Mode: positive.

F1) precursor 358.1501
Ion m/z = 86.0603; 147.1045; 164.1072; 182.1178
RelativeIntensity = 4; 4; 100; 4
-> Ion formula C16H24NO8+; adduct and structure open. Energy setting: 30.
Annotated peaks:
  164.1072 C10H14NO+

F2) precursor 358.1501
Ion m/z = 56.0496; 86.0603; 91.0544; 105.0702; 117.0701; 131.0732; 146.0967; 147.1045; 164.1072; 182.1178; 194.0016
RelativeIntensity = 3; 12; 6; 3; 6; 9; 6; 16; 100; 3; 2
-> Ion formula C16H24NO8+; adduct and structure open. Likely class: Organooxygen compounds. Energy setting: 40.
Annotated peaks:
  86.0603 C4H8NO+
  91.0544 C7H7+
  117.0701 C9H9+
  146.0967 C10H12N+
  147.1045 C10H13N+•
  164.1072 C10H14NO+

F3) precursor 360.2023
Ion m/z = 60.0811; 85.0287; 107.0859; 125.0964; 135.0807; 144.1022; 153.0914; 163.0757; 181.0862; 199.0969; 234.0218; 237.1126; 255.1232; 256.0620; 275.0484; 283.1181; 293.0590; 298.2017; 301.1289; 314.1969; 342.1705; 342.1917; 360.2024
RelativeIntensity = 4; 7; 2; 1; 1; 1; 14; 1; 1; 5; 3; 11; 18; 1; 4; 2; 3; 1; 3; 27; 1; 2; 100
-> Likely formula C17H29NO7 ([M+H]+, ion C17H30NO7+). Energy setting: 25.
Annotated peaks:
  60.0811 C3H10N+
  85.0287 C4H5O2+
  107.0859 C8H11+
  125.0964 C8H13O+
  135.0807 C9H11O+
  144.1022 C7H14NO2+
  153.0914 C9H13O2+
  199.0969 C10H15O4+
  255.1232 C13H19O5+
  283.1181 C14H19O6+ loss of C3H11NO
  298.2017 C16H28NO4+ loss of CH2O3
  301.1289 C14H21O7+ loss of C3H9N
  314.1969 C16H28NO5+ loss of CH2O2
  342.1917 C17H28NO6+ loss of H2O
  360.2024 C17H30NO7+ (precursor)

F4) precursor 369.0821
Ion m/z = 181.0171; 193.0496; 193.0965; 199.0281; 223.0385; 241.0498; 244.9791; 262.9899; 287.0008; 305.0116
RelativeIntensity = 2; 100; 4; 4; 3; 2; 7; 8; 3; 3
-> Likely formula C16H16O10 ([M+H]+, ion C16H17O10+). Energy setting: 30.
Annotated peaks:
  193.0496 C10H9O4+

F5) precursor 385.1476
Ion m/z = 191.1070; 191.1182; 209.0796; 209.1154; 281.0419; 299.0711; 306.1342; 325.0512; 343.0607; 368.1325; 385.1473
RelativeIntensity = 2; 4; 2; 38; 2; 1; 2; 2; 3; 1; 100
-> Ion formula C16H26NaO9+; adduct and structure open. This ion alone may not settle the call. Energy setting: 15.
Annotated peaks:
  191.1070 C12H15O2+
  209.0796 C9H14NaO4+
  209.1154 C10H18NaO3+
  385.1473 C16H26NaO9+ (precursor)

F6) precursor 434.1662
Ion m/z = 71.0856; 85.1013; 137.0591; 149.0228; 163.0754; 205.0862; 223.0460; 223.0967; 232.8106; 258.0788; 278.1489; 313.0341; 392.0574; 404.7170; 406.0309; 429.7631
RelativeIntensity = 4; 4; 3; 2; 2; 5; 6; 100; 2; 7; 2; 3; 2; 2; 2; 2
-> Likely formula C18H24O11 ([M+NH4]+, ion C18H28NO11+). Energy setting: 20.
Annotated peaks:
  71.0856 C5H11+
  85.1013 C6H13+
  205.0862 C12H13O3+
  223.0460 C7H11O8+
  223.0967 C12H15O4+

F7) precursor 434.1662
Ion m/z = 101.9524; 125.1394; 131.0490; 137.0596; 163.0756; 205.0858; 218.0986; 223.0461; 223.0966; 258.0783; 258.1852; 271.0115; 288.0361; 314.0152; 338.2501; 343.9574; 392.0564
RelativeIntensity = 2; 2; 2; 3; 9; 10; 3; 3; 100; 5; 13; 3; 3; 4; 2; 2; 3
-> Likely formula C18H24O11 ([M+NH4]+, ion C18H28NO11+). Energy setting: 25.
Annotated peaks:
  163.0756 C10H11O2+
  205.0858 C12H13O3+
  223.0966 C12H15O4+

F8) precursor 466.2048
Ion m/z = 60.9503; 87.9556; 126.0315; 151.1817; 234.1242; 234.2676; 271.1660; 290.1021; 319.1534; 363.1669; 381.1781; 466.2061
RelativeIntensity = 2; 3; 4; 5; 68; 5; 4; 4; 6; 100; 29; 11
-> Ion formula C19H28N7O7+; adduct and structure open. This ion alone may not settle the call. Energy setting: 20.
Annotated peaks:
  234.1242 C12H16N3O2+
  271.1660 C13H23N2O4+
  363.1669 C17H23N4O5+
  381.1781 C17H25N4O6+ loss of C2H3N3O
  466.2061 C19H28N7O7+ (precursor)

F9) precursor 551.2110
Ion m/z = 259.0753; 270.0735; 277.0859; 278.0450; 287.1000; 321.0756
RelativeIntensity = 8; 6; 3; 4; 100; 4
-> Ion formula C26H32N4NaO8+; adduct and structure open. Likely class: Carboxylic acids and derivatives. Energy setting: 30.
Annotated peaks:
  259.0753 C18H11O2+

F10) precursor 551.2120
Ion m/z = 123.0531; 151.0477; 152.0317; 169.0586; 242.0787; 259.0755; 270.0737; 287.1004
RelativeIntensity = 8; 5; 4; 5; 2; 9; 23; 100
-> Ion formula C26H32N4NaO8+; adduct and structure open. Energy setting: 40.
Annotated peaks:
  123.0531 C4H8N2NaO+
  151.0477 C5H8N2NaO2+
  152.0317 C5H7NNaO3+
  169.0586 C5H10N2NaO3+
  259.0755 C18H11O2+
  270.0737 C13H13NNaO4+
  287.1004 C13H16N2NaO4+

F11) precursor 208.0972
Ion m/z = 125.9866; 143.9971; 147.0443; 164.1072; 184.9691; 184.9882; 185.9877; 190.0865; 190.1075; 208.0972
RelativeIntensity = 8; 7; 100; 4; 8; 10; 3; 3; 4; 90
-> Ion formula C11H14NO3+; adduct and structure open. May be an in-source fragment. Energy setting: 10.
Annotated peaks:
  147.0443 C9H7O2+ loss of C2H7NO
  208.0972 C11H14NO3+ (precursor)

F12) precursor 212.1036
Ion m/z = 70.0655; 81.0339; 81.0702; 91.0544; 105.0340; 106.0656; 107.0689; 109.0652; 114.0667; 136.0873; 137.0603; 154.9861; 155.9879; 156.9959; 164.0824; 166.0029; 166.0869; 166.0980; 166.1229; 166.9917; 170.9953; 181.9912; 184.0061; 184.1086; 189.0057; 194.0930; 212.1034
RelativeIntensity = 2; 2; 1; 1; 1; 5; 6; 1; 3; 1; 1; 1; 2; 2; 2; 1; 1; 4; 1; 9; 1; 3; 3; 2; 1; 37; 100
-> Best ion formula, uncertain: C9H14N3O3+. Energy setting: 25.
Annotated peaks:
  70.0655 C4H8N+
  81.0339 C5H5O+
  106.0656 C7H8N+
  114.0667 C4H8N3O+ loss of C5H6O2
  164.0824 C8H10N3O+ loss of CH4O2
  166.0980 C8H12N3O+ loss of CH2O2
  184.1086 C8H14N3O2+ loss of CO
  194.0930 C9H12N3O2+ loss of H2O
  212.1034 C9H14N3O3+ (precursor)

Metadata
Study organism: Homo sapiens
Data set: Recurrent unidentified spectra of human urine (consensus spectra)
